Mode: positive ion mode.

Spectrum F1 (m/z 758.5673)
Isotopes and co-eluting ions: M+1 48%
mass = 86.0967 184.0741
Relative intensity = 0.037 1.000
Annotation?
[M+H]+ of PC 34:2, C42H80NO8P. Estimated probability 0.99. RT 527 s. CE 27.5.
Peak assignments: 184.0741 = C5H15NO4P+

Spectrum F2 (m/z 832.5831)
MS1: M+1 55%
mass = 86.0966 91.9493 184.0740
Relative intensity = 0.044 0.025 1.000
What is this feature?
Likely formula C48H82NO8P ([M+H]+, ion C48H83NO8P+). Likely class: Glycerophospholipids. Estimated probability 1.00. RT 530 s. CE 27.5.
Peak assignments: 86.0966 = C5H12N+ | 184.0740 = C5H15NO4P+

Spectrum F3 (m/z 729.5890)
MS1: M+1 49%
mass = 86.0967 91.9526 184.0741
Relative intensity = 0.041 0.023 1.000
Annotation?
Fragments are those of a sphingomyelin. Mass fits SM 36:2;O2, C41H81N2O6P, as [M+H]+. RT 530 s. CE 27.5.
Peak assignments: 86.0967 = C5H12N+ | 184.0741 = C5H15NO4P+

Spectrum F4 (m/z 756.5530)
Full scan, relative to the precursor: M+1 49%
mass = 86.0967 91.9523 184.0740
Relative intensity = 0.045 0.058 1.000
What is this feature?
[M+H]+ of PC 34:3, C42H78NO8P (rule-based lipid annotation). RT 531 s. CE 27.5.
Peak assignments: 86.0967 = C5H12N+ | 184.0740 = C5H15NO4P+

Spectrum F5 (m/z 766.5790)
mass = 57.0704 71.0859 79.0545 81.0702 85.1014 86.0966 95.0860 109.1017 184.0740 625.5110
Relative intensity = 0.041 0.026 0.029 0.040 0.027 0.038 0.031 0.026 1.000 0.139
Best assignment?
The ion is C44H81NO7P+. Likely class: Glycerophospholipids. Estimated probability 1.00. RT 531 s. CE 27.5.
Peak assignments: 57.0704 = C4H9+ | 81.0702 = C6H9+ | 184.0740 = C5H15NO4P+

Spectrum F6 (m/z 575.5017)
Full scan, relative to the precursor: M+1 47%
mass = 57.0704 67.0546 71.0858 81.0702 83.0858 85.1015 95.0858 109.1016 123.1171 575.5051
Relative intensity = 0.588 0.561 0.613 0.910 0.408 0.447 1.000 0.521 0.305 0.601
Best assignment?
Likely formula C37H68O5 ([M+H-H2O]+, ion C37H67O4+). Likely class: Glycerolipids. Estimated probability 0.95. RT 531 s. CE 27.5.
Peak assignments: 57.0704 = C4H9+ | 67.0546 = C5H7+ | 71.0858 = C5H11+ | 81.0702 = C6H9+ | 83.0858 = C6H11+ | 85.1015 = C6H13+ | 95.0858 = C7H11+ | 109.1016 = C8H13+ | 123.1171 = C9H15+ | 575.5051 = precursor

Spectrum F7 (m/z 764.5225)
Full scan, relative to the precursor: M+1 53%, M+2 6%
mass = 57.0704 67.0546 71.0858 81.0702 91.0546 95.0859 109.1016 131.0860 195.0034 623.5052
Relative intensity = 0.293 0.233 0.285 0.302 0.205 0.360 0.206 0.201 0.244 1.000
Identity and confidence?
[M+H]+ of PE 38:6, C43H74NO8P (rule-based lipid annotation). Sum composition; the individual chains are not resolved. RT 534 s. CE 27.5.
Peak assignments: 57.0704 = C4H9+ | 67.0546 = C5H7+ | 71.0858 = C5H11+ | 81.0702 = C6H9+ | 91.0546 = C7H7+ | 95.0859 = C7H11+ | 109.1016 = C8H13+ | 131.0860 = C10H11+ | 623.5052 = C41H67O4+

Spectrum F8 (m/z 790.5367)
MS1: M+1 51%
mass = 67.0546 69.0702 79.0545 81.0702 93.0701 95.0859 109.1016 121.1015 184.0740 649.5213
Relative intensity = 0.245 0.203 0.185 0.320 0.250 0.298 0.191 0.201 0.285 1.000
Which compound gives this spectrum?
The ion is C45H77NO8P+. Likely class: Glycerophospholipids. Estimated probability 1.00. RT 538 s. CE 27.5.
Peak assignments: 67.0546 = C5H7+ | 69.0702 = C5H9+ | 79.0545 = C6H7+ | 81.0702 = C6H9+ | 93.0701 = C7H9+ | 95.0859 = C7H11+ | 109.1016 = C8H13+ | 121.1015 = C9H13+ | 184.0740 = C5H15NO4P+ | 649.5213 = C43H69O4+

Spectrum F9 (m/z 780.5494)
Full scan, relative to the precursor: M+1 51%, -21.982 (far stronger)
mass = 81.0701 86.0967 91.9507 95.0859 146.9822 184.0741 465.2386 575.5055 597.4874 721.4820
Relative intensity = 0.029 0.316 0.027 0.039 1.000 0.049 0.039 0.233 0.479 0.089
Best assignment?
Likely formula C42H80NO8P ([M+Na]+, ion C42H80NNaO8P+). Likely class: Glycerophospholipids. Estimated probability 0.98. RT 541 s. CE 27.5.
Peak assignments: 86.0967 = C5H12N+ | 146.9822 = C2H5NaO4P+ | 721.4820 = C39H71NaO8P+ loss of C3H9N

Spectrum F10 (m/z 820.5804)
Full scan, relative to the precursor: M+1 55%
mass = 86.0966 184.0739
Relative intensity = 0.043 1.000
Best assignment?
Likely formula C47H82NO8P ([M+H]+, ion C47H83NO8P+). Likely class: Glycerophospholipids. Estimated probability 0.97. RT 544 s. CE 27.5.
Peak assignments: 86.0966 = C5H12N+ | 184.0739 = C5H15NO4P+

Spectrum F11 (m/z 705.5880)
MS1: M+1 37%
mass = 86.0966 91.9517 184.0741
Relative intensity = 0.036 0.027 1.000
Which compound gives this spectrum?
SM 34:0;O2, C39H81N2O6P, [M+H]+; sphingomyelin by its class-specific fragments. RT 548 s. CE 27.5.
Peak assignments: 184.0741 = C5H15NO4P+

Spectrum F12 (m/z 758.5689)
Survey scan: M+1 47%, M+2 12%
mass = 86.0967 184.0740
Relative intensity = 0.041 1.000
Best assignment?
PC 34:2, C42H80NO8P, [M+H]+; phosphatidylcholine by its class-specific fragments. Sum composition; the individual chains are not resolved. RT 551 s. CE 27.5.
Peak assignments: 86.0967 = C5H12N+ | 184.0740 = C5H15NO4P+

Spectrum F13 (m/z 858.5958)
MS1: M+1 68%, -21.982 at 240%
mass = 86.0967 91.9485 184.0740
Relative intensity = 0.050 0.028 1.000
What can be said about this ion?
Likely formula C50H84NO8P ([M+H]+, ion C50H85NO8P+). Likely class: Glycerophospholipids. Estimated probability 0.98. RT 553 s. CE 27.5.
Peak assignments: 86.0967 = C5H12N+ | 184.0740 = C5H15NO4P+

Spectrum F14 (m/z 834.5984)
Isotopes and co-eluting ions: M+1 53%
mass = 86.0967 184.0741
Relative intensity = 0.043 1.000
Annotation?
Likely formula C48H84NO8P ([M+H]+, ion C48H85NO8P+). Likely class: Glycerophospholipids. Estimated probability 1.00. RT 555 s. CE 27.5.
Peak assignments: 86.0967 = C5H12N+ | 184.0741 = C5H15NO4P+

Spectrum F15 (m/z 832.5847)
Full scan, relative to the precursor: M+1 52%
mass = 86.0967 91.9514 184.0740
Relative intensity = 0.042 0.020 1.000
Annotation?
Fragments are those of a phosphatidylcholine. Mass fits PC 40:7, C48H82NO8P, as [M+H]+. RT 556 s. CE 27.5.
Peak assignments: 86.0967 = C5H12N+ | 184.0740 = C5H15NO4P+

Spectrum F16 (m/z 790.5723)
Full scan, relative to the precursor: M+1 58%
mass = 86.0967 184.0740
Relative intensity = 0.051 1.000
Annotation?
[M+H]+ of PC O-38:7, C46H80NO7P (rule-based lipid annotation). RT 560 s. CE 27.5.
Peak assignments: 86.0967 = C5H12N+ | 184.0740 = C5H15NO4P+

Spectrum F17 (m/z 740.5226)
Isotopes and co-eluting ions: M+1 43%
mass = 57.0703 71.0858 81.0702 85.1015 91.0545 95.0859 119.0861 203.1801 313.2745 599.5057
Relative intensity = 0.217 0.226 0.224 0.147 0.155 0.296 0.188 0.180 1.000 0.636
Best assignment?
The ion is C41H75NO8P+. Likely class: Glycerophospholipids. Estimated probability 1.00. RT 563 s. CE 27.5.
Peak assignments: 57.0703 = C4H9+ | 71.0858 = C5H11+ | 81.0702 = C6H9+ | 85.1015 = C6H13+ | 91.0545 = C7H7+ | 95.0859 = C7H11+ | 119.0861 = C9H11+ | 203.1801 = C15H23+ | 313.2745 = C19H37O3+ | 599.5057 = C39H67O4+

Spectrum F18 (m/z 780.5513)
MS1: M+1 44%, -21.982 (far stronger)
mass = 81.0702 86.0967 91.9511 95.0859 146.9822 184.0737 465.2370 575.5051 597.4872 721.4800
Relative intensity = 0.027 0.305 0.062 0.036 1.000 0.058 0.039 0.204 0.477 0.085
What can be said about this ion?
Likely formula C42H80NO8P ([M+Na]+, ion C42H80NNaO8P+). Likely class: Glycerophospholipids. Estimated probability 0.98. RT 566 s. CE 27.5.
Peak assignments: 86.0967 = C5H12N+ | 146.9822 = C2H5NaO4P+ | 721.4800 = C39H71NaO8P+ loss of C3H9N

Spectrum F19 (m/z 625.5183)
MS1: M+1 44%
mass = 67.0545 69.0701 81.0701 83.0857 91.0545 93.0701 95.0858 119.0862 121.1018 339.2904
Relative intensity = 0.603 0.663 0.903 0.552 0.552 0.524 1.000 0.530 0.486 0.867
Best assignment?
The ion is C41H69O4+. Likely class: Glycerolipids. Estimated probability 0.99. RT 566 s. CE 27.5.
Peak assignments: 67.0545 = C5H7+ | 69.0701 = C5H9+ | 81.0701 = C6H9+ | 83.0857 = C6H11+ | 91.0545 = C7H7+ | 93.0701 = C7H9+ | 95.0858 = C7H11+ | 119.0862 = C9H11+ | 121.1018 = C9H13+ | 339.2904 = C21H39O3+

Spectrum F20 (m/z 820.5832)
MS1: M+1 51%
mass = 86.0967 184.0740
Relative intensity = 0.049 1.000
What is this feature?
Likely formula C47H82NO8P ([M+H]+, ion C47H83NO8P+). Likely class: Glycerophospholipids. Estimated probability 0.97. RT 570 s. CE 27.5.
Peak assignments: 86.0967 = C5H12N+ | 184.0740 = C5H15NO4P+

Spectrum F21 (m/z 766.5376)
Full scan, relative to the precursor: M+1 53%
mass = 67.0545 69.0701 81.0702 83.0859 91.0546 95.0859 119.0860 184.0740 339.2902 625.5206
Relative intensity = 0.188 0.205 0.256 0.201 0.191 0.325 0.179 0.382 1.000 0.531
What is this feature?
The ion is C43H77NO8P+. Likely class: Glycerophospholipids. Estimated probability 1.00. RT 570 s. CE 27.5.
Peak assignments: 67.0545 = C5H7+ | 69.0701 = C5H9+ | 81.0702 = C6H9+ | 83.0859 = C6H11+ | 91.0546 = C7H7+ | 95.0859 = C7H11+ | 119.0860 = C9H11+ | 184.0740 = C5H15NO4P+ | 339.2902 = C21H39O3+ | 625.5206 = C41H69O4+

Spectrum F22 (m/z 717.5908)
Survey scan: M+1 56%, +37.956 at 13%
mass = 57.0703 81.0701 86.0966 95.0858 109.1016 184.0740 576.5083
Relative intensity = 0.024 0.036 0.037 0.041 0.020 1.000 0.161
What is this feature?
[M+H]+ of SM 35:1;O2, C40H81N2O6P (rule-based lipid annotation). RT 570 s. CE 27.5.
Peak assignments: 95.0858 = C7H11+ | 184.0740 = C5H15NO4P+

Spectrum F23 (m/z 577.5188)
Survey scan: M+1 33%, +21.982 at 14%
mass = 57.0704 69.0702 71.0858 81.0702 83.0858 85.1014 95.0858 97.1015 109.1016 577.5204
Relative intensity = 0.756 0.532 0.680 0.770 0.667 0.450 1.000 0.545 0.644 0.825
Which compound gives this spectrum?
Best ion formula, uncertain: C37H69O4+. RT 570 s. CE 27.5.
Peak assignments: 57.0704 = C4H9+ | 69.0702 = C5H9+ | 71.0858 = C5H11+ | 81.0702 = C6H9+ | 83.0858 = C6H11+ | 85.1014 = C6H13+ | 95.0858 = C7H11+ | 97.1015 = C7H13+ | 109.1016 = C8H13+ | 577.5204 = precursor

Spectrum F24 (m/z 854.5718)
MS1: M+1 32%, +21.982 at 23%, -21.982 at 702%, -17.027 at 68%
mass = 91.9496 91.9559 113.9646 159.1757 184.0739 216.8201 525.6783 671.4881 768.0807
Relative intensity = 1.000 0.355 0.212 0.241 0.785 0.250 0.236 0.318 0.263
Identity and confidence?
Level 3: PC 42:10 | C50H80NO8P | [M+H]+. RT 571 s. CE 27.5.
Peak assignments: 159.1757 = C10H23O+ | 184.0739 = C5H15NO4P+

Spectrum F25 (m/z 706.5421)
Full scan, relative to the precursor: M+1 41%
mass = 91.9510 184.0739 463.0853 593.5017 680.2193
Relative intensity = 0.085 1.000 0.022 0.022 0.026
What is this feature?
Fragments are those of a phosphatidylcholine. Mass fits PC 30:0, C38H76NO8P, as [M+H]+. RT 571 s. CE 27.5.
Peak assignments: 184.0739 = C5H15NO4P+

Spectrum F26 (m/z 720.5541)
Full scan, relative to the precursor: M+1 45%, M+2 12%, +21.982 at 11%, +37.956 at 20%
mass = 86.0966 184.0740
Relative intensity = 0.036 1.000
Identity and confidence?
The ion is C39H79NO8P+. Likely class: Glycerophospholipids. Estimated probability 1.00. RT 573 s. CE 27.5.
Peak assignments: 184.0740 = C5H15NO4P+

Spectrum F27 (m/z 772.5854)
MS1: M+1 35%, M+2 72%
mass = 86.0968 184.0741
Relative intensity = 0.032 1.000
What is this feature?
The ion is C43H83NO8P+. Likely class: Glycerophospholipids. Estimated probability 1.00. RT 574 s. CE 27.5.
Peak assignments: 184.0741 = C5H15NO4P+

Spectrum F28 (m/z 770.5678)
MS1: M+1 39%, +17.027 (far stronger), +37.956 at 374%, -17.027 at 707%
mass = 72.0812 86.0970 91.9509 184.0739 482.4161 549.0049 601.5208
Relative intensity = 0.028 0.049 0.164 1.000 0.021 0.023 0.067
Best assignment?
The ion is C43H81NO8P+. Likely class: Glycerophospholipids. Estimated probability 0.96. RT 574 s. CE 27.5.
Peak assignments: 86.0970 = C5H12N+ | 184.0739 = C5H15NO4P+ | 601.5208 = C39H69O4+

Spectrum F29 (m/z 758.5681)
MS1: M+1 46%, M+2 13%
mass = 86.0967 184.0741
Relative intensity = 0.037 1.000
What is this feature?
[M+H]+ of PC 34:2, C42H80NO8P. Estimated probability 0.99. RT 576 s. CE 27.5.
Peak assignments: 184.0741 = C5H15NO4P+

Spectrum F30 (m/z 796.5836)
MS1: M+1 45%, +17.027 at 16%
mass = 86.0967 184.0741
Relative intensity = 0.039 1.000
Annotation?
Best ion formula, uncertain: C45H83NO8P+. RT 577 s. CE 27.5.
Peak assignments: 184.0741 = C5H15NO4P+

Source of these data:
Mass spectrometer: Thermo Q Exactive Orbitrap
Run type: pooled QC
Sample: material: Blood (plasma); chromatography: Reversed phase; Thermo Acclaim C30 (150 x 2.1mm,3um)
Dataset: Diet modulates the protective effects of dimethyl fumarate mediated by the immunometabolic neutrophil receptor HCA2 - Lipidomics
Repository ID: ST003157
